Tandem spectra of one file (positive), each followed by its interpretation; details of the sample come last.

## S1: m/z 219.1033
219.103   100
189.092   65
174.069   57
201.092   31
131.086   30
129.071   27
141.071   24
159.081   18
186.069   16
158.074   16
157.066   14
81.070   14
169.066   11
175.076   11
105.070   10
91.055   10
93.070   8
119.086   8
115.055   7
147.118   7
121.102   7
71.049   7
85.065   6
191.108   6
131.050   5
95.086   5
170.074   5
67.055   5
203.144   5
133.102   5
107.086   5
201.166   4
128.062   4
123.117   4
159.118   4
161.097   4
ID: Composition C13H15O3+; not identified further. Confidence 1.00. It comes off at 269 s.
Assigned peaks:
219.103: precursor
201.092: C13H13O2+ (loss of H2O)
191.108: C12H15O2+ (loss of CO)
189.092: C12H13O2+ (loss of CH2O)
186.069: C12H10O2+•
175.076: C11H11O2+ (loss of C2H4O)
174.069: C11H10O2+•
169.066: C12H9O+ (loss of CH6O2)
161.097: C11H13O+ (loss of C2H2O2)
159.081: C11H11O+ (loss of C2H4O2)
158.074: C11H10O+•
157.066: C11H9O+ (loss of C2H6O2)
147.118: C11H15+ (loss of C2O3)
141.071: C11H9+ (loss of C2H6O3)
133.102: C10H13+ (loss of C3H2O3)
131.086: C10H11+ (loss of C3H4O3)
131.050: C9H7O+ (loss of C4H8O2)
129.071: C10H9+ (loss of C3H6O3)
121.102: C9H13+ (loss of C4H2O3)
119.086: C9H11+ (loss of C4H4O3)
115.055: C9H7+ (loss of C4H8O3)
107.086: C8H11+ (loss of C5H4O3)
105.070: C8H9+ (loss of C5H6O3)
95.086: C7H11+ (loss of C6H4O3)
93.070: C7H9+ (loss of C6H6O3)
91.055: C7H7+ (loss of C6H8O3)
85.065: C5H9O+ (loss of C8H6O2)
81.070: C6H9+ (loss of C7H6O3)
71.049: C4H7O+ (loss of C9H8O2)
67.055: C5H7+ (loss of C8H8O3)

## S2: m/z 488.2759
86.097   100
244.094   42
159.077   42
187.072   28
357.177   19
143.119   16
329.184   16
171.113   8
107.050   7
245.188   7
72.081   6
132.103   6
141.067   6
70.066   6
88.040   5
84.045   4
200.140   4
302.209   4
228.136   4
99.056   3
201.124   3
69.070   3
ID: C21H38N5O8+; most likely C21H37N5O8 as [M+H]+. No structure assigned. Confidence 0.98. It comes off at 255 s.
Assigned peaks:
357.177: C15H25N4O6+ (loss of C6H13NO2)
329.184: C14H25N4O5+ (loss of C7H13NO3)
245.188: C12H25N2O3+
244.094: C9H14N3O5+
187.072: C7H11N2O4+
171.113: C8H15N2O2+
159.077: C6H11N2O3+
143.119: C7H15N2O+
141.067: C6H9N2O2+
132.103: C6H14NO2+
107.050: C7H7O+
88.040: C3H6NO2+
86.097: C5H12N+
72.081: C4H10N+
70.066: C4H8N+

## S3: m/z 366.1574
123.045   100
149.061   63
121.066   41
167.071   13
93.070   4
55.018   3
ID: C18H24NO7+; most likely C18H20O7 as [M+NH4]+. No structure assigned. Confidence 0.92. It comes off at 264 s.
Assigned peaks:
167.071: C9H11O3+ (loss of C9H13NO4)
149.061: C9H9O2+
123.045: C7H7O2+
121.066: C8H9O+
93.070: C7H9+

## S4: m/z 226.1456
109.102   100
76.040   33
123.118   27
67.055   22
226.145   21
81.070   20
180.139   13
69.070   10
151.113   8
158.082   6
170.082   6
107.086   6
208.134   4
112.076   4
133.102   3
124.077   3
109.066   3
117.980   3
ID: Composition C12H20NO3+; not identified further. Confidence 1.00. It comes off at 266 s.
Assigned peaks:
226.145: precursor
180.139: C11H18NO+ (loss of CH2O2)
170.082: C8H12NO3+ (loss of C4H8)
158.082: C7H12NO3+ (loss of C5H8)
151.113: C10H15O+ (loss of C2H5NO2)
123.118: C9H15+ (loss of C3H5NO3)
109.102: C8H13+ (loss of C4H7NO3)
107.086: C8H11+ (loss of C4H9NO3)
81.070: C6H9+ (loss of C6H11NO3)
76.040: C2H6NO2+ (loss of C10H14O)
69.070: C5H9+ (loss of C7H11NO3)
67.055: C5H7+ (loss of C7H13NO3)

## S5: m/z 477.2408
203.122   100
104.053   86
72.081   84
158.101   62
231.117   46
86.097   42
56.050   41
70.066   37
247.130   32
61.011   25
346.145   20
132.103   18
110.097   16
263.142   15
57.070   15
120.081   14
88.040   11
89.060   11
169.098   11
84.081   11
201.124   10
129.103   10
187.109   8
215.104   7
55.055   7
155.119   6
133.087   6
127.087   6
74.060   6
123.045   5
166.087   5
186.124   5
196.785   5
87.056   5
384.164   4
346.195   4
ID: C20H37N4O7S+; most likely C20H36N4O7S as [M+H]+. No structure assigned. Confidence 1.00. It comes off at 251 s.
Assigned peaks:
346.145: C14H24N3O5S+ (loss of C6H13NO2)
263.142: C11H23N2O3S+
247.130: C10H19N2O5+
215.104: C9H15N2O4+
203.122: C9H19N2OS+
201.124: C9H17N2O3+
187.109: C8H15N2O3+
186.124: C8H16N3O2+
169.098: C8H13N2O2+
166.087: C9H12NO2+
158.101: C8H16NS+
155.119: C8H15N2O+
133.087: C6H13O3+
132.103: C6H14NO2+
129.103: C6H13N2O+
127.087: C6H11N2O+
123.045: C7H7O2+
120.081: C8H10N+
110.097: C7H12N+
104.053: C4H10NS+
89.060: C4H9O2+
88.040: C3H6NO2+
87.056: C3H7N2O+
86.097: C5H12N+
84.081: C5H10N+
74.060: C3H8NO+
72.081: C4H10N+
70.066: C4H8N+
61.011: C2H5S+
57.070: C4H9+
56.050: C3H6N+
55.055: C4H7+

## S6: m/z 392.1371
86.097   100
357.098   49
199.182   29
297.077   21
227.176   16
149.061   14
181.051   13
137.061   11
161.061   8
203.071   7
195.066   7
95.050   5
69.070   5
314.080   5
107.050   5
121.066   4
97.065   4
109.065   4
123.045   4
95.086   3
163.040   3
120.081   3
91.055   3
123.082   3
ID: Composition C19H22NO8+; not identified further. Confidence 0.96. It comes off at 271 s.
Assigned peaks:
357.098: C19H17O7+ (loss of H2O + NH3)
297.077: C17H13O5+ (loss of C2H9NO3)
203.071: C12H11O3+ (loss of C7H11NO5)
195.066: C10H11O4+ (loss of C9H11NO4)
181.051: C9H9O4+
161.061: C10H9O2+
149.061: C9H9O2+
137.061: C8H9O2+
121.066: C8H9O+
107.050: C7H7O+
95.050: C6H7O+
69.070: C5H9+

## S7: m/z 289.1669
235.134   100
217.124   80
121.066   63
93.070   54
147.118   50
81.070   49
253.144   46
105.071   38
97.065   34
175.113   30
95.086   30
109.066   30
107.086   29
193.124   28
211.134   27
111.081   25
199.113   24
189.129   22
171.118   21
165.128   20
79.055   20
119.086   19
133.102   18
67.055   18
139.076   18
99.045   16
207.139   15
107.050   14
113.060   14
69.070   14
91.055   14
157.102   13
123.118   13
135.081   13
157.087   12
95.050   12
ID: C14H25O6+; most likely C14H24O6 as [M+H]+. No structure assigned. Confidence 0.97. It comes off at 273 s.
Assigned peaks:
253.144: C14H21O4+ (loss of 2 H2O)
235.134: C14H19O3+ (loss of 3 H2O)
217.124: C14H17O2+ (loss of H8O4)
211.134: C12H19O3+ (loss of C2H6O3)
207.139: C13H19O2+ (loss of CH6O4)
199.113: C14H15O+ (loss of H10O5)
193.124: C12H17O2+ (loss of C2H8O4)
189.129: C13H17O+ (loss of CH8O5)
175.113: C12H15O+ (loss of C2H10O5)
171.118: C13H15+ (loss of CH10O6)
165.128: C11H17O+ (loss of C3H8O5)
157.102: C12H13+ (loss of C2H12O6)
157.087: C8H13O3+ (loss of C6H12O3)
147.118: C11H15+ (loss of C3H10O6)
139.076: C8H11O2+ (loss of C6H14O4)
135.081: C9H11O+ (loss of C5H14O5)
133.102: C10H13+ (loss of C4H12O6)
123.118: C9H15+ (loss of C5H10O6)
121.066: C8H9O+ (loss of C6H16O5)
119.086: C9H11+ (loss of C5H14O6)
113.060: C6H9O2+ (loss of C8H16O4)
111.081: C7H11O+ (loss of C7H14O5)
109.066: C7H9O+ (loss of C7H16O5)
107.086: C8H11+ (loss of C6H14O6)
107.050: C7H7O+ (loss of C7H18O5)
105.071: C8H9+ (loss of C6H16O6)
99.045: C5H7O2+ (loss of C9H18O4)
97.065: C6H9O+ (loss of C8H16O5)
95.086: C7H11+ (loss of C7H14O6)
95.050: C6H7O+ (loss of C8H18O5)
93.070: C7H9+ (loss of C7H16O6)
91.055: C7H7+ (loss of C7H18O6)
81.070: C6H9+
79.055: C6H7+
69.070: C5H9+
67.055: C5H7+
Ranked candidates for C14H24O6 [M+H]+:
3,10-dihydroxy-4,9-dimethyldodec-6-enedioic acid, CC(CC=CCC(C)C(O)CC(=O)O)C(O)CC(=O)O: 0.30
other: 0.70

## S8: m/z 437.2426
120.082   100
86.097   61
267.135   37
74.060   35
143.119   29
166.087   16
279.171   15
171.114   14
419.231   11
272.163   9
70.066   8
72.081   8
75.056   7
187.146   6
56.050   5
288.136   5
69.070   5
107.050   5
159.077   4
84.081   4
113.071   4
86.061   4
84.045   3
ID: C21H33N4O6+; most likely C21H32N4O6 as [M+H]+. No structure assigned. Confidence 0.97. It comes off at 257 s.
Assigned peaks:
419.231: C21H31N4O5+ (loss of H2O)
288.136: C15H18N3O3+ (loss of C6H15NO3)
279.171: C15H23N2O3+ (loss of C6H10N2O3)
272.163: C12H22N3O4+ (loss of C9H11NO2)
267.135: C13H19N2O4+ (loss of C8H14N2O2)
187.146: C9H19N2O2+
171.114: C8H15N2O2+
166.087: C9H12NO2+
159.077: C6H11N2O3+
143.119: C7H15N2O+
120.082: C8H10N+
107.050: C7H7O+
86.097: C5H12N+
84.081: C5H10N+
75.056: C2H7N2O+
74.060: C3H8NO+
72.081: C4H10N+
70.066: C4H8N+
69.070: C5H9+
56.050: C3H6N+
Ranked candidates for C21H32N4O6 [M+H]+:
CC(C)CC(NC(=O)CN)C(=O)NC(C(=O)NC(Cc1ccccc1)C(=O)O)C(C)O (in silico): 0.13
other: 0.87

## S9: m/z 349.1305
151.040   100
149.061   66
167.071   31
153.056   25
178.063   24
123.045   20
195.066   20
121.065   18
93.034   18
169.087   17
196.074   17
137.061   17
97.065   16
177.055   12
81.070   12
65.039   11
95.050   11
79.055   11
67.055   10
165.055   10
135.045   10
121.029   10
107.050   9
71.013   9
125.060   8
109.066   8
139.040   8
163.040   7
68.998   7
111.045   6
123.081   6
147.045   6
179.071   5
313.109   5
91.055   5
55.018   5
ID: Composition C18H21O7+; not identified further. Confidence 1.00. It comes off at 256 s.
Assigned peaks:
313.109: C18H17O5+ (loss of 2 H2O)
196.074: C10H12O4+•
195.066: C10H11O4+ (loss of C8H10O3)
179.071: C10H11O3+ (loss of C8H10O4)
178.063: C10H10O3+•
177.055: C10H9O3+ (loss of C8H12O4)
169.087: C9H13O3+ (loss of C9H8O4)
167.071: C9H11O3+ (loss of C9H10O4)
165.055: C9H9O3+ (loss of C9H12O4)
163.040: C9H7O3+ (loss of C9H14O4)
153.056: C8H9O3+ (loss of C10H12O4)
151.040: C8H7O3+ (loss of C10H14O4)
149.061: C9H9O2+
147.045: C9H7O2+
139.040: C7H7O3+
137.061: C8H9O2+
135.045: C8H7O2+
125.060: C7H9O2+
123.081: C8H11O+
123.045: C7H7O2+
121.065: C8H9O+
121.029: C7H5O2+
111.045: C6H7O2+
109.066: C7H9O+
107.050: C7H7O+
97.065: C6H9O+
95.050: C6H7O+
93.034: C6H5O+
91.055: C7H7+
81.070: C6H9+
79.055: C6H7+
71.013: C3H3O2+
68.998: C3HO2+
67.055: C5H7+
65.039: C5H5+
55.018: C3H3O+

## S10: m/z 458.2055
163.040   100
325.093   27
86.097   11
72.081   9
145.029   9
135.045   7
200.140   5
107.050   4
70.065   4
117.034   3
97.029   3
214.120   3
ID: Composition C21H32NO10+; not identified further. Class: Cinnamic acids and derivatives. Confidence 1.00. It comes off at 262 s.
Assigned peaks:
325.093: C15H17O8+ (loss of C6H15NO2)
163.040: C9H7O3+
145.029: C9H5O2+
135.045: C8H7O2+
107.050: C7H7O+

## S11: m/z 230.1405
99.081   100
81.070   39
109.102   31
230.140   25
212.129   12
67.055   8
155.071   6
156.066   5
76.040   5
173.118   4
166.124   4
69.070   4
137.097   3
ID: Composition C11H20NO4+; not identified further. Confidence 1.00. It comes off at 266 s.
Assigned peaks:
230.140: precursor
212.129: C11H18NO3+ (loss of H2O)
173.118: C9H17O3+ (loss of C2H3NO)
166.124: C10H16NO+ (loss of CH2O2 + H2O)
156.066: C7H10NO3+ (loss of C4H10O)
155.071: C8H11O3+ (loss of C3H9NO)
109.102: C8H13+ (loss of C3H7NO4)
99.081: C6H11O+ (loss of C5H9NO3)
81.070: C6H9+ (loss of C5H11NO4)
76.040: C2H6NO2+ (loss of C9H14O2)
67.055: C5H7+ (loss of C6H13NO4)

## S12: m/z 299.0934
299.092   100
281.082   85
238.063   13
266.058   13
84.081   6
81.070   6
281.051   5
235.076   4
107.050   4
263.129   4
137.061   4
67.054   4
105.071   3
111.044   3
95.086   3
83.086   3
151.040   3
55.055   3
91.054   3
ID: C17H15O5+; most likely C17H14O5 as [M+H]+. No structure assigned. Confidence 0.75. It comes off at 265 s.
Assigned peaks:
299.092: precursor
281.082: C17H13O4+ (loss of H2O)
266.058: C16H10O4+•
238.063: C15H10O3+•
235.076: C16H11O2+ (loss of CH2O2 + H2O)
137.061: C8H9O2+ (loss of C9H6O3)
107.050: C7H7O+ (loss of C10H8O4)
81.070: C6H9+
67.054: C5H7+

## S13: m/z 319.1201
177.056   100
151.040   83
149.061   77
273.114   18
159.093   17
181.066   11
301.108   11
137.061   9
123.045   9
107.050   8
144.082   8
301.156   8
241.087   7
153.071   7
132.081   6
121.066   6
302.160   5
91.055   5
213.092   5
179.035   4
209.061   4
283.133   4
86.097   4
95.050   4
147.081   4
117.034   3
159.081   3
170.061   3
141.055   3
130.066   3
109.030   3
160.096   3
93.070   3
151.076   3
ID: C17H19O6+; most likely C17H18O6 as [M+H]+. No structure assigned. Confidence 0.96. It comes off at 260 s.
Assigned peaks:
301.108: C17H17O5+ (loss of H2O)
273.114: C16H17O4+ (loss of CH2O2)
241.087: C15H13O3+ (loss of C2H6O3)
213.092: C14H13O2+ (loss of C3H6O4)
209.061: C14H9O2+ (loss of C3H10O4)
181.066: C13H9O+ (loss of C4H10O5)
179.035: C9H7O4+ (loss of C8H12O2)
177.056: C10H9O3+ (loss of C7H10O3)
153.071: C12H9+ (loss of C5H10O6)
151.040: C8H7O3+ (loss of C9H12O3)
149.061: C9H9O2+ (loss of C8H10O4)
137.061: C8H9O2+ (loss of C9H10O4)
123.045: C7H7O2+ (loss of C10H12O4)
121.066: C8H9O+ (loss of C9H10O5)
107.050: C7H7O+
91.055: C7H7+
Ranked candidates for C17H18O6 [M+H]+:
COc1cc(C(=O)C(CO)c2ccc(O)c(OC)c2)ccc1O: 0.41
Erone, COc1cc(C(=O)C(CO)Oc2ccccc2OC)ccc1O: 0.18
COc1ccc(C(=O)C(O)Cc2ccc(O)c(OC)c2)c(O)c1: 0.07
COc1ccc(O)c(C(=O)C(CO)c2ccc(OC)c(O)c2)c1: 0.04
other: 0.30

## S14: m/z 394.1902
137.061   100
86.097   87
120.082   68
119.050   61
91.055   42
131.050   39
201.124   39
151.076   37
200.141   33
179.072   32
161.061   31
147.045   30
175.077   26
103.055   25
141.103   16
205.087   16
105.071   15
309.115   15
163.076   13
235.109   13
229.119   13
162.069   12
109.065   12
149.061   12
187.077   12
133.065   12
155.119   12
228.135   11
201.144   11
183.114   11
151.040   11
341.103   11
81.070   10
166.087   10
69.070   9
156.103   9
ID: Composition C20H28NO7+; not identified further. Confidence 1.00. It comes off at 259 s.
Assigned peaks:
309.115: C19H17O4+ (loss of CH11NO3)
205.087: C12H13O3+ (loss of C8H15NO4)
187.077: C12H11O2+
179.072: C10H11O3+
175.077: C11H11O2+
166.087: C9H12NO2+
163.076: C10H11O2+
162.069: C10H10O2+•
161.061: C10H9O2+
156.103: C8H14NO2+
151.076: C9H11O2+
151.040: C8H7O3+
149.061: C9H9O2+
147.045: C9H7O2+
137.061: C8H9O2+
133.065: C9H9O+
131.050: C9H7O+
119.050: C8H7O+
109.065: C7H9O+
105.071: C8H9+
103.055: C8H7+
91.055: C7H7+
81.070: C6H9+
69.070: C5H9+

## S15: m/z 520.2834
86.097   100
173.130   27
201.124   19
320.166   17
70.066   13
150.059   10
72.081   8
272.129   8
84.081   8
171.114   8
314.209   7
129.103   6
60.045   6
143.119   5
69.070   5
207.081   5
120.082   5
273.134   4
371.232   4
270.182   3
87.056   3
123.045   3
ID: C22H42N5O7S+; most likely C22H41N5O7S as [M+H]+. No structure assigned. Confidence 0.97. It comes off at 260 s.
Assigned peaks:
320.166: C13H26N3O4S+
314.209: C15H28N3O4+
273.134: C13H21O6+
201.124: C9H17N2O3+
173.130: C8H17N2O2+
171.114: C8H15N2O2+
150.059: C5H12NO2S+
143.119: C7H15N2O+
129.103: C6H13N2O+
120.082: C8H10N+
86.097: C5H12N+
84.081: C5H10N+
72.081: C4H10N+
70.066: C4H8N+
69.070: C5H9+
60.045: C2H6NO+

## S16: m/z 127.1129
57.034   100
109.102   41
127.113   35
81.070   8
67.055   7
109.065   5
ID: C8H15O+; most likely C8H14O as [M+H]+. No structure assigned. Confidence 0.87. It comes off at 264 s.
Assigned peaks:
127.113: precursor
109.102: C8H13+ (loss of H2O)
81.070: C6H9+ (loss of C2H6O)
67.055: C5H7+ (loss of C3H8O)
57.034: C3H5O+ (loss of C5H10)
Ranked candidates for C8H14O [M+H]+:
octenal, CCCCCC=CC=O: 0.48
oct-6-en-3-one, CC=CCCC(=O)CC: 0.07
5-methylhept-2-enal, CCC(C)CC=CC=O: 0.03
other: 0.42

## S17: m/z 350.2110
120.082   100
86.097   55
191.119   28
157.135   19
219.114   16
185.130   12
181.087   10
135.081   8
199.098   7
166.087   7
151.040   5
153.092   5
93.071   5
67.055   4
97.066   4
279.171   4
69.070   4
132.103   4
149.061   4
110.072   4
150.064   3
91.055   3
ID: C18H28N3O4+; most likely C18H27N3O4 as [M+H]+. No structure assigned. Confidence 0.95. It comes off at 258 s.
Assigned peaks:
219.114: C12H15N2O2+ (loss of C6H13NO2)
199.098: C10H15O4+ (loss of C8H13N3)
191.119: C11H15N2O+ (loss of C7H13NO3)
185.130: C9H17N2O2+ (loss of C9H11NO2)
181.087: C10H13O3+ (loss of C8H15N3O)
166.087: C9H12NO2+ (loss of C9H16N2O2)
157.135: C8H17N2O+ (loss of C10H11NO3)
153.092: C9H13O2+ (loss of C9H15N3O2)
151.040: C8H7O3+ (loss of C10H21N3O)
135.081: C9H11O+
120.082: C8H10N+
93.071: C7H9+
86.097: C5H12N+
67.055: C5H7+
Ranked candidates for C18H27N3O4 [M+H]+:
Ala-Phe-Leu, CC(C)CC(NC(=O)C(Cc1ccccc1)NC(=O)C(C)N)C(=O)O: 0.08
Ala-Phe-Ile, CCC(C)C(NC(=O)C(Cc1ccccc1)NC(=O)C(C)N)C(=O)O: 0.04
other: 0.88

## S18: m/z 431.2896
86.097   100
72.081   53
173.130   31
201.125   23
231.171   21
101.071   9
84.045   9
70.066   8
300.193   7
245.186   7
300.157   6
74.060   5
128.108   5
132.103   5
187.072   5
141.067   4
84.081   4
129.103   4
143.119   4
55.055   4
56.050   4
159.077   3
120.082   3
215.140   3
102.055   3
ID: C20H39N4O6+; most likely C20H38N4O6 as [M+H]+. No structure assigned. Confidence 0.96. It comes off at 251 s.
Assigned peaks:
300.193: C14H26N3O4+ (loss of C6H13NO2)
300.157: C13H22N3O5+ (loss of C7H17NO)
245.186: C12H25N2O3+ (loss of C8H14N2O3)
231.171: C11H23N2O3+
201.125: C9H17N2O3+
187.072: C7H11N2O4+
173.130: C8H17N2O2+
141.067: C6H9N2O2+
132.103: C6H14NO2+
128.108: C7H14NO+
101.071: C4H9N2O+
86.097: C5H12N+
84.045: C4H6NO+
74.060: C3H8NO+
72.081: C4H10N+
70.066: C4H8N+

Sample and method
Species: Mus musculus
MS platform: Q Exactive
Data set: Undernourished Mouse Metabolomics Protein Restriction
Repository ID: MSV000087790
